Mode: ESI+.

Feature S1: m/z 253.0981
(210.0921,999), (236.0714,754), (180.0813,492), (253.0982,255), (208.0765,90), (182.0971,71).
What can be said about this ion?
Likely formula C15H12N2O2 ([M+H]+, ion C15H13N2O2+). Class: Benzazepines. tR 2.7 min.
Peaks: 253.0982 = precursor; 236.0714 = C15H10NO2+; 210.0921 = C14H12NO+; 208.0765 = C14H10NO+; 182.0971 = C13H12N+; 180.0813 = C13H10N+

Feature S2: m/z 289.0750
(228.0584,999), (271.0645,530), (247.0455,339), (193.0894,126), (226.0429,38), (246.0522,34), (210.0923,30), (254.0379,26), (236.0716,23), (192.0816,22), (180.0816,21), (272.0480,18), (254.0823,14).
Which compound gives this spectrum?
Likely formula C15H13ClN2O2 ([M+H]+, ion C15H14ClN2O2+). tR 2.8 min.
Peaks: 271.0645 = C15H12ClN2O+; 228.0584 = C14H11ClN+; 193.0894 = C14H11N+•
Chance of each structure for C15H13ClN2O2 [M+H]+: 0.13 NC(=O)N1c2ccccc2C(O)C(Cl)c2ccccc21; 0.87 other

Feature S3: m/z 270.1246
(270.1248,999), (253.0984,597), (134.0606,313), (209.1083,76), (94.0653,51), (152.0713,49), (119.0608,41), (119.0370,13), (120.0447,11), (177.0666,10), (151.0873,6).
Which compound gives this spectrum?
Likely formula C15H15N3O2 ([M+H]+, ion C15H16N3O2+). Class: Benzene and substituted derivatives. tR 3.2 min.
Peaks: 270.1248 = precursor; 253.0984 = C15H13N2O2+; 209.1083 = C14H13N2+; 152.0713 = C8H10NO2+; 134.0606 = C8H8NO+; 119.0608 = C7H7N2+; 94.0653 = C6H8N+

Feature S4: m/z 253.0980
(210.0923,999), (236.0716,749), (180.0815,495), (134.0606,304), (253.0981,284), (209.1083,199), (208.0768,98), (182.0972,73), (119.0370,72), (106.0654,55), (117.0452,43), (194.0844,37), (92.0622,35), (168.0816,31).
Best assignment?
Ion formula C15H13N2O2+; adduct and structure open. Class: Benzazepines. tR 3.2 min.
Peaks: 253.0981 = precursor; 236.0716 = C15H10NO2+; 210.0923 = C14H12NO+; 209.1083 = C14H13N2+; 208.0768 = C14H10NO+; 182.0972 = C13H12N+; 180.0815 = C13H10N+; 134.0606 = C8H8NO+; 117.0452 = C7H5N2+; 106.0654 = C7H8N+

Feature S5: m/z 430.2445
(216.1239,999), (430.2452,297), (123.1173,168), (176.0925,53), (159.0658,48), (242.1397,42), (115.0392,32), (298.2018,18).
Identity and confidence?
Ion formula C21H36NO8+; adduct and structure open. Class: Carboxylic acids and derivatives. tR 3.9 min.
Peaks: 430.2452 = precursor; 242.1397 = C12H20NO4+; 216.1239 = C10H18NO4+; 176.0925 = C7H14NO4+; 159.0658 = C7H11O4+; 123.1173 = C9H15+

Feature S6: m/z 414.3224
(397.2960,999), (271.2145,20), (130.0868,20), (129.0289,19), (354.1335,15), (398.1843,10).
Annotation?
Best ion formula, uncertain: C23H44NO5+. tR 7.0 min.
Peaks: 397.2960 = C23H41O5+

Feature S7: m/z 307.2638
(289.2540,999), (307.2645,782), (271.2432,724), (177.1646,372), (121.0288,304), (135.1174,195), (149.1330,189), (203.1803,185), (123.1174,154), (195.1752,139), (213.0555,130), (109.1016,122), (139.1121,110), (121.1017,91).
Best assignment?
Likely formula C20H34O2 ([M+H]+, ion C20H35O2+). tR 7.5 min.
Peaks: 307.2645 = precursor; 289.2540 = C20H33O+; 271.2432 = C20H31+; 203.1803 = C15H23+; 195.1752 = C13H23O+; 177.1646 = C13H21+; 149.1330 = C11H17+; 139.1121 = C9H15O+; 135.1174 = C10H15+; 123.1174 = C9H15+; 121.1017 = C9H13+; 109.1016 = C8H13+

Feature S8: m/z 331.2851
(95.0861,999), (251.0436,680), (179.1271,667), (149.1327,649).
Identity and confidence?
Ion formula C19H39O4+; adduct and structure open. tR 9.5 min.
Peaks: 149.1327 = C11H17+; 95.0861 = C7H11+

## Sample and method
MS platform: LTQ Velos ETD
Preparation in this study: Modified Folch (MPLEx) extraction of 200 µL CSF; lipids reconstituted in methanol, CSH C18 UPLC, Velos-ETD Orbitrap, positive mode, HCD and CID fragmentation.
Method: lipidomics LC-MS/MS positive mode
Run type: pooled QC
Dataset: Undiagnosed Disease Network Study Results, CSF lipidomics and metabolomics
